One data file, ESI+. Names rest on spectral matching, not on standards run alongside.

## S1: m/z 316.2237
86.0965[100] <C5H12N+>; 157.1336[94] <C8H17N2O+ loss of C7H13NO3>; 158.1540[29] <C9H20NO+ loss of C6H10N2O3>
185.1289[28] <C9H17N2O2+ loss of C6H13NO2>; 298.1078[14]; 81.0337[12] <C5H5O+>
84.0809[12] <C5H10N+>; 158.1177[11] <C8H16NO2+ loss of C7H14N2O2>; 132.1021[8] <C6H14NO2+ loss of C9H16N2O2>
116.0707[8] <C5H10NO2+>; 87.0999[8]; 70.0655[7] <C4H8N+>
72.0811[7] <C4H10N+>; 137.0600[6] <C8H9O2+ loss of C7H21N3O2>; 91.8879[6]
188.0707[5]; 120.0810[5] <C8H10N+ loss of C7H20N2O4>; 98.0967[5] <C6H12N+>
245.1860[5] <C12H25N2O3+ loss of C3H5NO>; 194.1054[5]; 150.0554[5] <C8H8NO2+ loss of C7H22N2O2>
165.0543[5] <C9H9O3+ loss of C6H21N3O>
Best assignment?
Likely formula C15H29N3O4 ([M+H]+, ion C15H30N3O4+). RT = 2.6 min.
Structure candidates for C15H29N3O4 [M+H]+, most likely first: Ala-Ile-Ile, CCC(C)C(NC(=O)C(NC(=O)C(C)N)C(C)CC)C(=O)O (8%); Ala-Ile-Leu, CCC(C)C(NC(=O)C(C)N)C(=O)NC(CC(C)C)C(=O)O (6%); Ala-Leu-Ile, CCC(C)C(NC(=O)C(CC(C)C)NC(=O)C(C)N)C(=O)O (5%); Ala-Leu-Leu, CC(C)CC(NC(=O)C(CC(C)C)NC(=O)C(C)N)C(=O)O (3%); not listed (78%)

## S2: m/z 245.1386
121.1014[100] <C9H13+ loss of C3H8O5>; 163.1118[30] <C11H15O+ loss of CH6O4>; 191.1069[27] <C12H15O2+ loss of 3 H2O>
227.1277[17] <C12H19O4+ loss of H2O>; 181.1223[13] <C11H17O2+ loss of CH2O2 + H2O>; 122.1047[12]
124.0872[11]; 147.1171[8] <C11H15+ loss of CH6O5>; 209.1179[8] <C12H17O3+ loss of 2 H2O>
193.1232[8]; 149.0963[7] <C10H13O+ loss of C2H8O4>; 86.0965[7]
152.0707[7]; 133.1015[7] <C10H13+ loss of C2H8O5>; 119.0857[6] <C9H11+ loss of C3H10O5>
211.1333[6]; 167.1066[5] <C10H15O2+ loss of C2H6O3>; 131.0858[5] <C10H11+ loss of C2H10O5>
72.0811[5]; 228.1020[5]; 93.0700[5] <C7H9+ loss of C5H12O5>
101.0598[4] <C5H9O2+ loss of C7H12O3>
Which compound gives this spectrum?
Likely formula C12H20O5 ([M+H]+, ion C12H21O5+). RT = 2.6 min

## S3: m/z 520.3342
89.0598[100] <C4H9O2+>; 133.0862[54] <C6H13O3+>; 177.1124[11] <C8H17O4+>
87.0441[9] <C4H7O2+>; 90.0631[5]; 134.0895[4]
Identity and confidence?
Level 2: undecaethylene glycol | C22H46O12 | [M+NH4]+ | OCCOCCOCCOCCOCCOCCOCCOCCOCCOCCOCCO. (Organic oxygen compounds > Organooxygen compounds). RT = 2.7 min

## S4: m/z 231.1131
158.0965[100] <C11H12N+ loss of C2H3NO2>; 188.0710[32] <C11H10NO2+ loss of C2H5N>; 214.0865[30] <C13H12NO2+ loss of NH3>
231.1127[21] <C13H15N2O2+ (precursor)>; 168.0809[15] <C12H10N+ loss of CH5NO2>; 130.0654[14] <C9H8N+ indolylmethyl (quinolinium)>
159.0998[14]; 146.0603[12] <C9H8NO+ loss of C4H7NO>; 144.0811[10] <C10H10N+ loss of C3H5NO2>
86.0966[7]; 154.0654[7] <C11H8N+ loss of C2H7NO2>; 74.0239[7] <C2H4NO2+ loss of C11H11N>
161.0598[5]; 215.0897[5]; 105.0701[4]
What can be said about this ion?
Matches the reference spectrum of Tetrahydroharman-3-carboxylic acid. Formula C13H14N2O2, ion [M+H]+, structure CC1NC(C(=O)O)Cc2c1[nH]c1ccccc21. RT = 2.3 min

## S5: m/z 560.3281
89.0597[100] <C4H9O2+>; 133.0862[55] <C6H13O3+>; 87.0441[36] <C4H7O2+>
99.0441[36] <C5H7O2+>; 111.0441[21] <C6H7O2+>; 155.0704[21] <C8H11O3+>
69.0338[19] <C4H5O+>; 177.1123[13] <C8H17O4+>; 83.0492[10] <C5H7O+>
125.0599[10] <C7H9O2+>; 173.0808[9] <C8H13O4+>; 70.0654[6]
86.0965[6]; 137.0600[6] <C8H9O2+>; 543.3015[5] <C24H47O13+ loss of NH3>
195.1231[5] <C8H19O5+>; 131.0706[5] <C6H11O3+>; 261.1332[4] <C12H21O6+>
73.0287[4] <C3H5O2+>; 134.0895[4]; 90.0630[4]
Identity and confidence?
Likely formula C24H46O13 ([M+NH4]+, ion C24H50NO13+). RT = 2.7 min

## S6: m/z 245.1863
72.0811[100] <C4H10N+ loss of C8H15NO3>; 146.1179[66] <C7H16NO2+ loss of C5H9NO>; 86.0966[35] <C5H12N+ loss of C7H13NO3>
211.0605[34]; 93.0700[31] <C7H9+ loss of C5H16N2O3>; 137.0602[19]
158.0813[19] <C7H12NO3+ loss of C5H13N>; 132.1023[19] <C6H14NO2+ loss of C6H11NO>; 193.1229[15]
124.0873[10]; 165.0549[9]; 133.1015[8] <C10H13+ loss of C2H12N2O3>
211.1334[7]; 84.0445[7] <C4H6NO+ loss of C8H19NO2>; 245.1855[7] <C12H25N2O3+ (precursor)>
147.1167[7] <C11H15+ loss of CH10N2O3>; 114.0550[6] <C5H8NO2+ loss of C7H17NO>; 171.1495[6] <C9H19N2O+ loss of C3H6O2>
86.0601[6] <C4H8NO+ loss of C8H17NO2>; 121.1015[5] <C9H13+ loss of C3H12N2O3>; 102.0552[4] <C4H8NO2+ loss of C8H17NO>
73.0844[4]
Annotation?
Likely formula C12H24N2O3 ([M+H]+, ion C12H25N2O3+). Class: Carboxylic acids and derivatives. RT = 2.6 min.
Structure candidates for C12H24N2O3 [M+H]+, most likely first: COC(=O)C(CC(C)C)NC(=O)C(N)C(C)C (17%); not listed (83%)

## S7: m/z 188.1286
138.0917[100] <C8H12NO+ loss of CH6O2>; 170.1177[64] <C9H16NO2+ loss of H2O>; 110.0966[44] <C7H12N+ loss of C2H6O3>
156.1020[42] <C8H14NO2+ loss of CH4O>; 111.0806[24] <C7H11O+ loss of C2H7NO2>; 125.0964[22] <C8H13O+ loss of CH5NO2>
140.1073[14] <C8H14NO+ loss of CH4O2>; 153.0913[11] <C9H13O2+ loss of H2O + NH3>; 110.0602[11] <C6H8NO+ loss of C3H10O2>
139.0949[10]; 83.0856[10] <C6H11+ loss of C3H7NO3>; 71.0495[8] <C4H7O+ loss of C5H11NO2>
93.0699[7] <C7H9+ loss of C2H9NO3>; 171.1212[7]; 69.0702[7] <C5H9+ loss of C4H9NO3>
96.0444[6] <C5H6NO+ loss of C4H12O2>; 95.0856[6] <C7H11+ loss of C2H7NO3>; 96.0808[5] <C6H10N+ loss of C3H8O3>
107.0857[5] <C8H11+ loss of CH7NO3>; 82.0653[5] <C5H8N+ loss of C4H10O3>; 55.0548[4] <C4H7+ loss of C5H11NO3>
97.0649[4] <C6H9O+ loss of C3H9NO2>
Best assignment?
Likely formula C9H17NO3 ([M+H]+, ion C9H18NO3+). RT = 2.5 min

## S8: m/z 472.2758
89.0598[100] <C4H9O2+>; 133.0862[56] <C6H13O3+>; 87.0442[47] <C4H7O2+>
99.0441[40] <C5H7O2+>; 111.0442[33] <C6H7O2+>; 86.0965[22]
155.0705[21] <C8H11O3+>; 455.2495[18] <C20H39O11+ loss of NH3>; 69.0338[18] <C4H5O+>
83.0494[14] <C5H7O+>; 151.0967[10] <C6H15O4+>; 125.0600[10] <C7H9O2+>
95.0492[10] <C6H7O+>; 70.0654[9]; 137.0602[9] <C8H9O2+>
177.1124[8] <C8H17O4+>; 199.1807[8]; 131.0705[8] <C6H11O3+>
72.0811[8]; 73.0287[7] <C3H5O2+>; 195.1232[7] <C8H19O5+>
84.0809[7]
What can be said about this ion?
Composition C20H42NO11+; not identified further. RT = 2.5 min

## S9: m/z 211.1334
133.1015[100] <C10H13+ loss of C2H6O3>; 151.1118[62] <C10H15O+ loss of C2H4O2>; 135.1171[54]
147.1171[38] <C11H15+ loss of CH2O2 + H2O>; 193.1228[29] <C12H17O2+ loss of H2O>; 107.0856[21] <C8H11+ loss of C4H8O3>
211.1332[18] <C12H19O3+ (precursor)>; 93.0699[18] <C7H9+ loss of C5H10O3>; 105.0701[17] <C8H9+ loss of C4H10O3>
175.1118[15] <C12H15O+ loss of 2 H2O>; 81.0700[15] <C6H9+ loss of C6H10O3>; 97.0648[13] <C6H9O+ loss of C6H10O2>
91.0543[13] <C7H7+ loss of C5H12O3>; 119.0859[12] <C9H11+ loss of C3H8O3>; 69.0702[11] <C5H9+ loss of C7H10O3>
134.1050[11]; 95.0856[11] <C7H11+ loss of C5H8O3>; 121.1013[10] <C9H13+ loss of C3H6O3>
167.1180[9]; 155.0706[9] <C8H11O3+ loss of C4H8>; 88.0757[9]
135.0808[9]
What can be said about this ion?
Level 3: C12H18O3 | [M+H]+ | Jasmonic acid or isomer | CCC=CCC1C(=O)CCC1CC(=O)O. Class: Fatty Acyls. RT = 2.6 min

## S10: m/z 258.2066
258.2065[100] <C14H28NO3+ (precursor)>; 240.1959[40] <C14H26NO2+ loss of H2O>; 241.1991[7]
222.1852[7] <C14H24NO+ loss of 2 H2O>; 194.1180[7]; 212.0709[4]
212.1282[3]; 70.0655[3] <C4H8N+ loss of C10H20O3>; 240.1228[3]
223.0604[2]; 86.0965[2] <C5H12N+ loss of C9H16O3>; 95.0856[2] <C7H11+ loss of C7H17NO3>
110.0601[2] <C6H8NO+ loss of C8H20O2>
Annotation?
Likely formula C14H27NO3 ([M+H]+, ion C14H28NO3+). RT = 2.5 min.
Structure candidates for C14H27NO3 [M+H]+, most likely first: CC1NC(CCCCCCCC(=O)O)CCC1O (20%); not listed (80%)

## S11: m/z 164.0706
136.0760[100] <C8H10NO+ loss of CO>; 164.0706[30] <C9H10NO2+ (precursor)>; 120.0809[11] <C8H10N+ loss of CO2>
119.0858[9]; 137.0793[8]; 89.0597[8]
57.0703[6]; 139.9825[5]
Which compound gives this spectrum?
Composition C9H10NO2+; not identified further. RT = 2.7 min

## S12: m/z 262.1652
121.1014[100] <C9H13+ loss of C3H11NO5>; 227.1278[51] <C12H19O4+ loss of H2O + NH3>; 191.1070[28] <C12H15O2+ loss of H9NO3>
181.1225[26] <C11H17O2+ loss of CH7NO3>; 163.1118[19] <C11H15O+ loss of CH9NO4>; 209.1175[16] <C12H17O3+ loss of 2 H2O + NH3>
122.1047[11]; 228.1312[8]; 119.0858[5] <C9H11+ loss of C3H13NO5>
81.0337[4] <C5H5O+ loss of C7H19NO4>
Best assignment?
Likely formula C12H20O5 ([M+NH4]+, ion C12H24NO5+). RT = 2.7 min

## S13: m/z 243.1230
179.1069[100] <C11H15O2+ loss of CH2O2 + H2O>; 119.0858[80] <C9H11+ loss of C3H8O5>; 165.0912[55] <C10H13O2+ loss of C2H6O3>
121.1014[50] <C9H13+ loss of C3H6O5>; 161.0961[35] <C11H13O+ loss of CH6O4>; 207.1019[24] <C12H15O3+ loss of 2 H2O>
227.1281[21]; 137.0963[17] <C9H13O+ loss of C3H6O4>; 191.1070[17]
133.1013[17] <C10H13+ loss of C2H6O5>; 189.0910[15] <C12H13O2+ loss of 3 H2O>; 163.1118[15] <C11H15O+ loss of CH4O4>
180.1102[14]; 120.0892[12]; 225.1123[11] <C12H17O4+ loss of H2O>
198.1130[10]; 70.0655[10]; 147.0807[10] <C10H11O+ loss of C2H8O4>
181.1226[9] <C11H17O2+ loss of CH2O3>; 86.0965[9]; 107.0855[8] <C8H11+ loss of C4H8O5>
209.1179[7]
Annotation?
Level 4: C12H18O5 | [M+H]+. RT = 2.7 min

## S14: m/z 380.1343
181.0498[100] <C9H9O4+ loss of C9H13NO4>; 139.0393[81] <C7H7O3+>; 163.0390[45] <C9H7O3+>
165.0548[17] <C9H9O3+>; 235.0602[16] <C12H11O5+ loss of C6H11NO3>; 175.0392[10] <C10H7O3+>
182.0533[10]; 217.0497[8] <C12H9O4+ loss of C6H13NO4>; 191.0705[6] <C11H11O3+ loss of C7H11NO5>
140.0427[6]; 164.0423[5]; 345.0971[5] <C18H17O7+ loss of H2O + NH3>
What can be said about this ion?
Likely formula C18H18O8 ([M+NH4]+, ion C18H22NO8+). RT = 2.3 min

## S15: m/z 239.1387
179.0706[100] <C10H11O3+ loss of C2H8N2>; 175.1233[67] <C11H15N2+ loss of CH2O2 + H2O>; 211.1444[43] <C11H19N2O2+ loss of CO>
134.0967[40] <C9H12N+ loss of C3H7NO3>; 148.1123[30] <C10H14N+ loss of C2H5NO3>; 180.0738[30]
84.0809[26] <C5H10N+ loss of C7H9NO3>; 239.1382[21] <C12H19N2O3+ (precursor)>; 194.0818[15] <C10H12NO3+ loss of C2H7N>
197.1290[15] <C10H17N2O2+ loss of C2H2O>; 130.0865[14] <C6H12NO2+ loss of C6H7NO>; 135.0443[13] <C8H7O2+ loss of C4H12N2O>
225.0872[13]; 82.0653[12] <C5H8N+ loss of C7H11NO3>; 176.1263[10]
194.1178[10] <C11H16NO2+ loss of CH3NO>; 159.0443[9]; 221.1276[8]
148.0761[8] <C9H10NO+ loss of C3H9NO2>; 197.0928[7] <C9H13N2O3+ loss of C3H6>; 193.1341[7] <C11H17N2O+ loss of CH2O2>
222.0765[7]
What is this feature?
Likely formula C12H18N2O3 ([M+H]+, ion C12H19N2O3+). RT = 2.3 min

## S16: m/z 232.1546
214.1440[100] <C11H20NO3+ loss of H2O>; 196.1337[59] <C11H18NO2+ loss of 2 H2O>; 86.0965[38] <C5H12N+ loss of C6H10O4>
72.0810[29] <C4H10N+ loss of C7H12O4>; 62.0605[20] <C2H8NO+ loss of C9H14O3>; 160.1332[16] <C8H18NO2+ loss of C3H4O2>
215.1473[14]; 170.1176[13] <C9H16NO2+ loss of C2H6O2>; 153.0912[12] <C9H13O2+ loss of C2H9NO2>
197.1370[11]; 125.0964[7] <C8H13O+ loss of C3H9NO3>; 124.1124[7] <C8H14N+ loss of C3H8O4>
135.0808[7] <C9H11O+ loss of C2H11NO3>; 199.0970[6]; 157.1337[6]
107.0857[6] <C8H11+ loss of C3H11NO4>; 97.1012[5] <C7H13+ loss of C4H9NO4>; 70.0655[5] <C4H8N+ loss of C7H14O4>
87.0999[4]
What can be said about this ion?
Composition C11H22NO4+; not identified further. RT = 2.5 min

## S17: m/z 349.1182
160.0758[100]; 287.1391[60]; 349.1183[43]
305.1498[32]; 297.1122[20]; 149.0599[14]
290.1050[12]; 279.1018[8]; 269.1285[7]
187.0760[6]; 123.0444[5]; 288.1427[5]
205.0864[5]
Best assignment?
Unknown. RT = 2.6 min

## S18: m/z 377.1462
243.0878[100] <C12H11N4O2+ loss of C5H10O4>; 377.1459[80] <C17H21N4O6+ (precursor)>; 69.0338[15] <C4H5O+>
99.0441[12] <C5H7O2+>; 244.0914[11]; 283.0601[11]
57.0340[9] <C3H5O+>; 163.0389[7]; 81.0337[7] <C5H5O+>
139.0394[6]; 233.1651[6]; 181.0499[6]
343.0821[6]; 86.0966[6]; 172.0874[6] <C10H10N3+>
216.0769[5] <C11H10N3O2+ loss of C6H11NO4>; 71.0495[5] <C4H7O+>; 301.0711[5]
70.0653[5]; 116.0708[4]; 84.0809[4]
Best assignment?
[M+H]+ of C17H20N4O6. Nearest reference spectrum Riboflavin, Cc1cc2nc3c(=O)[nH]c(=O)nc-3n(CC(O)C(O)C(O)CO)c2cc1C; the fit is partial, so an isomer is as likely. RT = 2.4 min

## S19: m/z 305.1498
160.0758[100] <C10H10NO+ loss of C6H11NO3>; 287.1391[30] <C16H19N2O3+ loss of H2O>; 161.0791[11]
131.0495[6] <C9H7O+ loss of C7H14N2O3>; 288.1425[6]; 269.1284[5] <C16H17N2O2+ loss of 2 H2O>
305.1494[4] <C16H21N2O4+ (precursor)>
Best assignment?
Composition C16H21N2O4+; not identified further. Class: Indoles and derivatives. RT = 2.6 min

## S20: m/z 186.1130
126.0916[100] <C7H12NO+ loss of C2H4O2>; 186.1128[38] <C9H16NO3+ (precursor)>; 109.0649[16] <C7H9O+ loss of C2H7NO2>
83.0857[13] <C6H11+ loss of C3H5NO3>; 125.0965[9] <C8H13O+ loss of CH3NO2>; 111.0807[8] <C7H11O+ loss of C2H5NO2>
163.9402[8]; 127.0949[8]; 153.0911[8]
140.1073[6] <C8H14NO+ loss of CH2O2>; 123.0806[6] <C8H11O+ loss of CH5NO2>; 81.0700[6] <C6H9+ loss of C3H7NO3>
72.0811[5] <C4H10N+ loss of C5H6O3>; 170.1180[5]; 142.0865[5] <C7H12NO2+ loss of C2H4O>
55.9349[5]; 98.0965[5] <C6H12N+ loss of C3H4O3>; 90.9477[4]
104.0706[4] <C4H10NO2+ loss of C5H6O>; 116.9518[4]; 107.0857[4] <C8H11+ loss of CH5NO3>
Annotation?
Likely formula C9H15NO3 ([M+H]+, ion C9H16NO3+). RT = 2.6 min
